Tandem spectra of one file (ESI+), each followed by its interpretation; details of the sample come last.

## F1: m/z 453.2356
453.2356 [14] = C21H33N4O7+ (precursor)
338.1720 [62] = C16H24N3O5+
310.1771 [7] = C15H24N3O4+
257.1138 [4] = C11H17N2O5+
241.1191 [5] = C11H17N2O4+
226.1192 [3]
213.1237 [3]
209.1291 [100] = C11H17N2O2+
181.1341 [57] = C10H17N2O+
167.1549 [2]
153.1391 [54] = C9H17N2+
129.1026 [4]
128.0712 [4] = C6H10NO2+
116.0712 [14] = C5H10NO2+
86.0972 [5] = C5H12N+
84.0815 [33] = C5H10N+
72.0816 [4] = C4H10N+
70.0660 [27] = C4H8N+
Identity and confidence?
Likely formula C21H32N4O7 ([M+H]+, ion C21H33N4O7+). Likely class: Polypeptides. Estimated probability 0.92. Eluted at 5.9 min.

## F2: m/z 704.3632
704.3621 [43] = C33H50N7O10+ (precursor)
508.2429 [6] = C23H34N5O8+
345.1772 [72]
328.1505 [9]
327.1671 [7]
261.1240 [6] = C14H17N2O3+
248.1244 [8] = C9H18N3O5+
233.1294 [20] = C13H17N2O2+
231.0981 [14] = C9H15N2O5+
230.1138 [12] = C9H16N3O4+
226.1191 [64] = C10H16N3O3+
198.1249 [19] = C9H16N3O2+
197.1291 [27] = C10H17N2O2+
169.1339 [17] = C9H17N2O+
136.0762 [22] = C8H10NO+
115.0871 [17] = C5H11N2O+
72.0817 [5] = C4H10N+
70.0660 [100] = C4H8N+
Identity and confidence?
Likely formula C33H49N7O10 ([M+H]+, ion C33H50N7O10+). Likely class: Carboxylic acids and derivatives. Estimated probability 0.97. Eluted at 5.9 min.

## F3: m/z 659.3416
659.3379 [4] = C32H47N6O9+ (precursor)
491.2534 [5]
489.2352 [14] = C24H33N4O7+
387.2399 [3]
344.1820 [38] = C15H26N3O6+
298.1560 [4] = C17H20N3O2+
245.1287 [15] = C14H17N2O2+
245.1137 [77] = C10H17N2O5+
229.1189 [5] = C10H17N2O4+
227.1030 [27] = C10H15N2O4+
217.1342 [16] = C13H17N2O+
199.1081 [11] = C9H15N2O3+
182.7785 [3]
169.0979 [13] = C8H13N2O2+
141.1026 [21] = C7H13N2O+
120.0814 [17] = C8H10N+
72.0816 [4] = C4H10N+
70.0660 [100] = C4H8N+
What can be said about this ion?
Likely formula C32H46N6O9 ([M+H]+, ion C32H47N6O9+). Likely class: Carboxylic acids and derivatives. Estimated probability 0.96. Eluted at 5.9 min.
Possible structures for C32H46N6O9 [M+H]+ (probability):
- 24% CC(N)C(=O)N1CCCC1C(=O)NC(Cc1ccccc1)C(=O)N1CCCC1C(=O)NC(CCC(=O)O)C(=O)NC(C(=O)O)C(C)C (in silico)
- 76% none of these

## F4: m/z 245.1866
245.1865 [6] = C12H25N2O3+ (precursor)
217.1341 [6]
181.0977 [29]
154.0738 [2]
132.1024 [4] = C6H14NO2+
125.0715 [2]
120.0813 [21] = C8H10N+
98.0608 [3]
86.0972 [100] = C5H12N+
84.0815 [3]
70.0660 [39] = C4H8N+
Annotation?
Likely formula C12H24N2O3 ([M+H]+, ion C12H25N2O3+). Likely class: Carboxylic acids and derivatives. Estimated probability 0.99. Eluted at 5.8 min.
Possible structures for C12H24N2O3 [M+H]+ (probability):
- 30% Leucylleucine, CC(C)CC(N)C(=O)NC(CC(C)C)C(=O)O
- 5% H-Leu-Ile-OH, CCC(C)C(NC(=O)C(N)CC(C)C)C(=O)O
- 3% Isoleucylisoleucine, CCC(C)C(N)C(=O)NC(C(=O)O)C(C)CC
- 3% H-Ile-Leu-OH, CCC(C)C(N)C(=O)NC(CC(C)C)C(=O)O
- 59% none of these

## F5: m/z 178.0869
178.0868 [17] = C10H12NO2+ (precursor)
160.0761 [100] = C10H10NO+
142.0655 [4] = C10H8N+
133.9665 [3]
132.0812 [29] = C9H10N+
132.0448 [16] = C8H6NO+
118.0657 [6] = C8H8N+
116.9864 [2]
99.9793 [3]
98.9760 [3]
Which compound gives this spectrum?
Likely formula C10H11NO2 ([M+H]+, ion C10H12NO2+). Estimated probability 0.90. Eluted at 5.9 min.
Possible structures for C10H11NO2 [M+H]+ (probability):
- 6% 3-(2-hydroxyethyl)-1,3-dihydroindol-2-one, O=C1Nc2ccccc2C1CCO
- 6% 3-hydroxy-1,3,4,5-tetrahydro-1-benzazepin-2-one, O=C1Nc2ccccc2CCC1O
- 4% 3a-Hydroxyfuroindoline, OC12CCOC1Nc1ccccc12
- 3% CC1c2ccccc2NC(=O)C1O (in silico)
- 81% none of these

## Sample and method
Organism: Yokenella regensburgei
MS platform: Q Exactive
Preparation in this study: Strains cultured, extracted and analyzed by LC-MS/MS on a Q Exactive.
Strain: BAC068
Study: Tiny Earth JGI strains Batch 1
MassIVE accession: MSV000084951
